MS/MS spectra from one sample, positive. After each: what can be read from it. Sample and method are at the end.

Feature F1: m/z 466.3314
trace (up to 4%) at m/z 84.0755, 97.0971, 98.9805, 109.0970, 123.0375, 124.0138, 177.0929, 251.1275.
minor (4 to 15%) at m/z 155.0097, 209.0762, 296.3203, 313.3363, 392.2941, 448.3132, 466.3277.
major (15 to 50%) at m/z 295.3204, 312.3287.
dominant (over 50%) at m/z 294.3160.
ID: [M+H]+ of LPE O-18:1, C23H48NO6P; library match, given at the level the spectrum supports. Double-bond position and branching are not determined. Compound class: ether lysophosphatidylethanolamine. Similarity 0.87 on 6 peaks. Elutes at 8.7 min.

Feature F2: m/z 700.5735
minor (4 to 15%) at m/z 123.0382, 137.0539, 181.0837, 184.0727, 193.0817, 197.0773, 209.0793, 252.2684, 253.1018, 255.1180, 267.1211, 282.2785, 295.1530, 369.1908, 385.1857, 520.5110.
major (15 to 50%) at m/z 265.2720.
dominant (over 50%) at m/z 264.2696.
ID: Level 3: HexCer 18:1;O2/16:0 | C40H77NO8 | [M+H]+. Elutes at 11.9 min.

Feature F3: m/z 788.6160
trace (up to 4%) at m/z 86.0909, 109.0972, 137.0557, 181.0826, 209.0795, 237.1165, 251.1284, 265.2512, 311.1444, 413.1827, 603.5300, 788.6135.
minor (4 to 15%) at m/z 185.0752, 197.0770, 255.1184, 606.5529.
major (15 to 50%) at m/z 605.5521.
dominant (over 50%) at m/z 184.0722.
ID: Fragments are those of a phosphatidylcholine. Mass fits PC 36:1, C44H86NO8P, as [M+H]+. Elutes at 11.3 min.

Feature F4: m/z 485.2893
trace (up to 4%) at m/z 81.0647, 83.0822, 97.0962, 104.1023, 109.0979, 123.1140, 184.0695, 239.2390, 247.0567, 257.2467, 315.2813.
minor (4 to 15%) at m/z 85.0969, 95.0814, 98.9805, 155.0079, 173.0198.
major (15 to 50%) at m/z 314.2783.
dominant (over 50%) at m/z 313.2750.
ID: Fragments: 313.2750 C19H37O3+, 257.2467 C16H33O2+, 247.0567 C6H16O8P+, 173.0198 C3H10O6P+. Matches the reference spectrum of LPG 16:0: C22H45O9P, ion [M+H]+. Branching and the place of the chain on the backbone are not determined. Class: lysophosphatidylglycerol. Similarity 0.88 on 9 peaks. Elutes at 8.0 min.

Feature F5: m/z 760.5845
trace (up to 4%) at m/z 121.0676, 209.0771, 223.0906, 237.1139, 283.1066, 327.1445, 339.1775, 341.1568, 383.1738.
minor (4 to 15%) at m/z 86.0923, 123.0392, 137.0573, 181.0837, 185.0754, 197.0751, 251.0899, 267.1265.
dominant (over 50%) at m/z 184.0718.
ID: Fragments: 251.0899 C13H15O5+, 184.0718 C5H15NO4P+. phosphatidylcholine; PC 34:1; C42H82NO8P; [M+H]+. Elutes at 10.0 min.

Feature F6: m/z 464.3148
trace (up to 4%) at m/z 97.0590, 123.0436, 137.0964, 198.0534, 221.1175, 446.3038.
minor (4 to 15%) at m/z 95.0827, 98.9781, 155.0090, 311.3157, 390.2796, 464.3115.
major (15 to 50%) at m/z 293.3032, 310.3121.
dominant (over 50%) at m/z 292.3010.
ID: Neutral losses: H2O (water) to 446.3038. [M+H]+ of LPE O-18:2, C23H46NO6P; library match, given at the level the spectrum supports. Class: ether lysophosphatidylethanolamine. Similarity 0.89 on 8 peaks. Elutes at 8.1 min.

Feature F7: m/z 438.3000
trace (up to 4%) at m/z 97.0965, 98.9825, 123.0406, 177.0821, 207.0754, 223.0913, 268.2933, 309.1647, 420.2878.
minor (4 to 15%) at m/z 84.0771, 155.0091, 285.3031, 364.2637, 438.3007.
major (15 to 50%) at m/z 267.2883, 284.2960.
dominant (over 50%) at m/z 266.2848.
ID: C21H44NO6P, seen as [M+H]+: LPE O-16:1. Double-bond position and branching are not determined. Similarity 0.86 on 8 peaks. Elutes at 7.9 min.

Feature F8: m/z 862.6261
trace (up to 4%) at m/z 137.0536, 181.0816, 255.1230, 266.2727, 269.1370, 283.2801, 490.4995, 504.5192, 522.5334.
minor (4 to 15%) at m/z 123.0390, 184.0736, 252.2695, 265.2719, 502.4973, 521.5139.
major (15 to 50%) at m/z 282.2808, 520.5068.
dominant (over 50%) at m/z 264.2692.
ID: Main product ions: 520.5068 C34H66NO2+, 502.4973 C34H64NO+, 490.4995 C33H64NO+, 264.2692 C18H34N+, 252.2695 C17H34N+. [M+H]+ of Hex2Cer 18:1;O2/16:0, C46H87NO13; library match, given at the level the spectrum supports. Double-bond positions are not determined. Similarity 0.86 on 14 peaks. Elutes at 11.5 min.

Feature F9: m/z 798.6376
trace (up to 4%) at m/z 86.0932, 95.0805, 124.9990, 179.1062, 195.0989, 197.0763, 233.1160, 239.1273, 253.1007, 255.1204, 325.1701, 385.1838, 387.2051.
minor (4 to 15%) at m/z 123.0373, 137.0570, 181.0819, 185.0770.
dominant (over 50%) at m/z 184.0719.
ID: ether phosphatidylcholine; PC O-38:3; C46H88NO7P; [M+H]+. Only the total of carbons and double bonds is known. Elutes at 10.5 min.

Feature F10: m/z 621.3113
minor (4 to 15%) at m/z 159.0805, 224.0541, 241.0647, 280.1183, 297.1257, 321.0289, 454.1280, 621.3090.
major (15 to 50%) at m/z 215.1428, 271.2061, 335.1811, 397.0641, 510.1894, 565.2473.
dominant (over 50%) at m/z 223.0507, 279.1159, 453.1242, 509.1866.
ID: Peaks explained: 509.1866 C25H35O7P2+, 223.0507 C11H12O3P+. Likely formula C33H50O7P2 ([M+H]+, ion C33H51O7P2+). Elutes at 11.1 min.
Candidates for C33H50O7P2 [M+H]+, with the chance of each: CC(C)(C)c1ccc(OP2OCC3(CO2)COP(=O)(Oc2ccc(C(C)(C)C)cc2C(C)(C)C)OC3)c(C(C)(C)C)c1 30%; CC(C)(C)c1ccc(OP2(=O)OCC3(CO2)COP(=O)(c2ccc(C(C)(C)C)cc2C(C)(C)C)OC3)c(C(C)(C)C)c1 (in silico) 4%; none of these 66%

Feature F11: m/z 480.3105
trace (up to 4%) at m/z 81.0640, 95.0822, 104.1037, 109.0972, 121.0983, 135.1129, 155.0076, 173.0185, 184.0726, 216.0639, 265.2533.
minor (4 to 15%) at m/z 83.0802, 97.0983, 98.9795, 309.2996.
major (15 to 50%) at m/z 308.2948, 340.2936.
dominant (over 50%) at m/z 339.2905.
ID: Lipid: LPE 18:1 (C23H46NO7P, [M+H]+). Double-bond position and branching are not determined. Elutes at 7.9 min.

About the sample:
Organism or sample type: Homo sapiens
Instrument: maXis
Study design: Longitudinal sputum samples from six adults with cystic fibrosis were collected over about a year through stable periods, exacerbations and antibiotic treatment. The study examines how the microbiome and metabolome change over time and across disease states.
Material: sputum
Method: Bruker maXis Impact II, C18 reversed-phase LC-MS/MS
Clinical group: cystic fibrosis
Extract: ethyl acetate and methanol
Dataset: Longitudinal CF Sputum Samples
Keywords: Cystic Fibrosis
Accession: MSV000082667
